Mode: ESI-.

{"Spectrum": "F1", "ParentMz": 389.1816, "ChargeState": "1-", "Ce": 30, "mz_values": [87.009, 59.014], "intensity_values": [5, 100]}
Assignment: Ion formula C18H29O9-; adduct and structure open. tR 932 s.
Annotated peaks: 59.014 = C2H3O2-; 87.009 = C3H3O3-

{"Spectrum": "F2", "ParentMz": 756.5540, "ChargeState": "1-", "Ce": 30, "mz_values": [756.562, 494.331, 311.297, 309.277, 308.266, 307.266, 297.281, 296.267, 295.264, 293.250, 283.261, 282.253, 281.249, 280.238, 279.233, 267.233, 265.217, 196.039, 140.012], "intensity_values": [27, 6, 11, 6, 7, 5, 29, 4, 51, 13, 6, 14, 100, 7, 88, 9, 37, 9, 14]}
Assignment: Lipid: PE 37:2 (C42H80NO8P, [M-H]-). tR 933 s.
Annotated peaks: 140.012 = C2H7NO4P-; 196.039 = C5H11NO5P-; 265.217 = C17H29O2-; 267.233 = C17H31O2-; 279.233 = C18H31O2-; 281.249 = C18H33O2-; 295.264 = C19H35O2-; 756.562 = C42H79NO8P- precursor

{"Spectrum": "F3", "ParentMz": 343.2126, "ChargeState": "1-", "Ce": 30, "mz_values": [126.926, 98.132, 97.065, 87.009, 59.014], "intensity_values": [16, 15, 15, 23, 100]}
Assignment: Ion formula C18H31O6-; adduct and structure open. tR 933 s.
Annotated peaks: 59.014 = C2H3O2-; 87.009 = C3H3O3-; 97.065 = C6H9O-

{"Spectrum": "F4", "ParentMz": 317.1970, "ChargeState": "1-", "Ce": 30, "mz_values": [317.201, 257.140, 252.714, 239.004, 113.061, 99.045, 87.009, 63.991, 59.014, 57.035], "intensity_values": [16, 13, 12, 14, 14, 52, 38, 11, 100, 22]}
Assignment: Ion formula C16H29O6-; adduct and structure open. tR 933 s.
Annotated peaks: 57.035 = C3H5O-; 59.014 = C2H3O2-; 87.009 = C3H3O3-; 99.045 = C5H7O2-; 113.061 = C6H9O2-; 257.140 = C13H21O5- loss of C3H8O

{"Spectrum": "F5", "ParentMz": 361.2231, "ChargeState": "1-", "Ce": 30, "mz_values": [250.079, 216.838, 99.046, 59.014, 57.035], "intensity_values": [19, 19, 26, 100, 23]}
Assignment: Ion formula C18H33O7-; adduct and structure open. tR 932 s.
Annotated peaks: 57.035 = C3H5O-; 59.014 = C2H3O2-; 99.046 = C5H7O2-

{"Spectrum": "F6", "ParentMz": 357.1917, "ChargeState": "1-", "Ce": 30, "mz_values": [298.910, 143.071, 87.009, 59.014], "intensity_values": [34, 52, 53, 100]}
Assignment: Ion formula C18H29O7-; adduct and structure open. tR 932 s.
Annotated peaks: 59.014 = C2H3O2-; 87.009 = C3H3O3-; 143.071 = C7H11O3-

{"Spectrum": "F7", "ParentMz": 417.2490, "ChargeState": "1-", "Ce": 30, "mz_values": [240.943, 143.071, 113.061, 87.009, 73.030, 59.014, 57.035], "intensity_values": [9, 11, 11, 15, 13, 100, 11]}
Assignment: Ion formula C21H37O8-; adduct and structure open. tR 933 s.
Annotated peaks: 57.035 = C3H5O-; 59.014 = C2H3O2-; 73.030 = C3H5O2-; 87.009 = C3H3O3-; 113.061 = C6H9O2-; 143.071 = C7H11O3-

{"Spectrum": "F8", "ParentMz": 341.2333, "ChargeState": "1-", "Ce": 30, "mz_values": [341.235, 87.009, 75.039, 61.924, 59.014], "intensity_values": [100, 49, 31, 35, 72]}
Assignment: Ion formula C19H33O5-; adduct and structure open. tR 932 s.
Annotated peaks: 59.014 = C2H3O2-; 87.009 = C3H3O3-; 341.235 = C19H33O5- precursor

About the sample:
Source: Caenorhabditis elegans
MS platform: Thermo Orbitrap ID-X Tribrid
Preparation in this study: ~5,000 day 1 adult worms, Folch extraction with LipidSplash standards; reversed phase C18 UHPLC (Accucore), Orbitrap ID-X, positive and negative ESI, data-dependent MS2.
Medium: NGM plates with OP50, 51 mM NaCl
Time: day 1 adult
Genotype: osm-8(dr170) mutant
Method: negative mode lipidomics, C18
Material: whole worms (day 1 adults)
Dataset: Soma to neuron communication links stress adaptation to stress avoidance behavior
